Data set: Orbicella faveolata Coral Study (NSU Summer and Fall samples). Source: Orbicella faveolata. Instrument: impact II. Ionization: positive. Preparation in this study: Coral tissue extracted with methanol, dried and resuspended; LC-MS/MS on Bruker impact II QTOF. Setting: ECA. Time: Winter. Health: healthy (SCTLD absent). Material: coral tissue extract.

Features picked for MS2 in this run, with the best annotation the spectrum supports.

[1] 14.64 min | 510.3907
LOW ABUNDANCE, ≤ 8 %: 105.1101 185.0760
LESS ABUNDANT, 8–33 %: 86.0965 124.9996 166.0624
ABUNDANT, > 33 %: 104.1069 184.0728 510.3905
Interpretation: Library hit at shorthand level: LPC O-18:0 | C26H56NO6P | [M+H]+.
Fragment ions: 86.0965 C5H12N+ | 104.1069 C5H14NO+ | 124.9996 C2H6O4P+ | 166.0624 C5H13NO3P+ | 510.3905 C26H57NO6P+ precursor

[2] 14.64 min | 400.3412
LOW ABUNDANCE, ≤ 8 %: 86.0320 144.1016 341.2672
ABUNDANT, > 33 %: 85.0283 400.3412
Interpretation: Lipid: CAR 16:0 (C23H45NO4, [M+H]+).
Fragment ions: 85.0283 C4H5O2+ | 144.1016 C7H14NO2+ | 400.3412 C23H46NO4+ precursor

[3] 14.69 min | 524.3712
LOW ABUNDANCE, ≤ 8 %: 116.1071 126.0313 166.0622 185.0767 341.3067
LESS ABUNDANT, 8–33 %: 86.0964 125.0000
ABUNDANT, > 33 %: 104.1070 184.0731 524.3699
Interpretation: LPC 18:0, C26H54NO7P, [M+H]+; lysophosphatidylcholine by its class-specific fragments.
Fragment ions: 86.0964 C5H12N+ | 104.1070 C5H14NO+ | 116.1071 C6H14NO+ | 125.0000 C2H6O4P+ | 524.3699 C26H55NO7P+ precursor

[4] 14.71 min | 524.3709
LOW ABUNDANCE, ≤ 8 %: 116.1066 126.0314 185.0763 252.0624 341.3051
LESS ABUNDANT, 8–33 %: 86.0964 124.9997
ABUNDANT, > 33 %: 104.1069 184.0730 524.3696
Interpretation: Level 3: LPC 18:0 | C26H54NO7P | [M+H]+.
Fragment ions: 86.0964 C5H12N+ | 104.1069 C5H14NO+ | 116.1066 C6H14NO+ | 124.9997 C2H6O4P+ | 126.0314 C2H9NO3P+ | 252.0624 C8H15NO6P+ | 341.3051 C21H41O3+ (C5H14NO4P lost) | 524.3696 C26H55NO7P+ precursor

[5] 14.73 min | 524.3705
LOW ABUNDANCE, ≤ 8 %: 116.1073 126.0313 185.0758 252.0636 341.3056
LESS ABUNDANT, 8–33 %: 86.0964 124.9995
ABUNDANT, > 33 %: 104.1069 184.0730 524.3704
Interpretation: Fragments are those of a lysophosphatidylcholine. Mass fits LPC 18:0, C26H54NO7P, as [M+H]+.
Fragment ions: 86.0964 C5H12N+ | 104.1069 C5H14NO+ | 116.1073 C6H14NO+ | 124.9995 C2H6O4P+ | 126.0313 C2H9NO3P+ | 252.0636 C8H15NO6P+ | 341.3056 C21H41O3+ (C5H14NO4P lost) | 524.3704 C26H55NO7P+ precursor

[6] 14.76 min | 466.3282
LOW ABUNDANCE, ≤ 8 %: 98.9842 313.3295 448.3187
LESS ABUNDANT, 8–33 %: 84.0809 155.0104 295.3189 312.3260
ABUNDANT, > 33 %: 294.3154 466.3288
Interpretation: Ion formula C23H49NO6P+; adduct and structure open.
Fragment ions: 84.0809 C5H10N+ | 98.9842 H4O4P+ | 155.0104 C3H8O5P+ | 294.3154 C20H40N+ (C3H9O6P lost) | 312.3260 C20H42NO+ (C3H7O5P lost) | 448.3187 C23H47NO5P+ (H2O lost) | 466.3288 C23H49NO6P+ precursor

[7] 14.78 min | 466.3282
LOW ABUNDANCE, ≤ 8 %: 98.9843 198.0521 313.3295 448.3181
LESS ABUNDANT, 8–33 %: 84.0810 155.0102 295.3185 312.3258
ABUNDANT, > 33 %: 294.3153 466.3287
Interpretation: Ion formula C23H49NO6P+; adduct and structure open.
Fragment ions: 84.0810 C5H10N+ | 98.9843 H4O4P+ | 155.0102 C3H8O5P+ | 294.3153 C20H40N+ (C3H9O6P lost) | 312.3258 C20H42NO+ (C3H7O5P lost) | 448.3181 C23H47NO5P+ (H2O lost) | 466.3287 C23H49NO6P+ precursor

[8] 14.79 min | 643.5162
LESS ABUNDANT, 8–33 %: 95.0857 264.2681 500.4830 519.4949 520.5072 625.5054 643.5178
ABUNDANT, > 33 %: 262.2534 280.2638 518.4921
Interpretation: Likely formula C36H71N2O5P ([M+H]+, ion C36H72N2O5P+).
Ranked candidates for C36H71N2O5P [M+H]+: CCCCCCCCCC=CCCC=CC(O)C(COP(=O)(O)CCN)NC(=O)CCCCCCCCCCCCCCC, p=0.30 | not listed, p=0.70
Fragment ions: 95.0857 C7H11+ | 262.2534 C18H32N+ | 264.2681 C18H34N+ | 280.2638 C18H34NO+ | 500.4830 C34H62NO+ (C2H10NO4P lost) | 518.4921 C34H64NO2+ (C2H8NO3P lost) | 520.5072 C34H66NO2+ (C2H6NO3P lost) | 625.5054 C36H70N2O4P+ (H2O lost) | 643.5178 C36H72N2O5P+ precursor
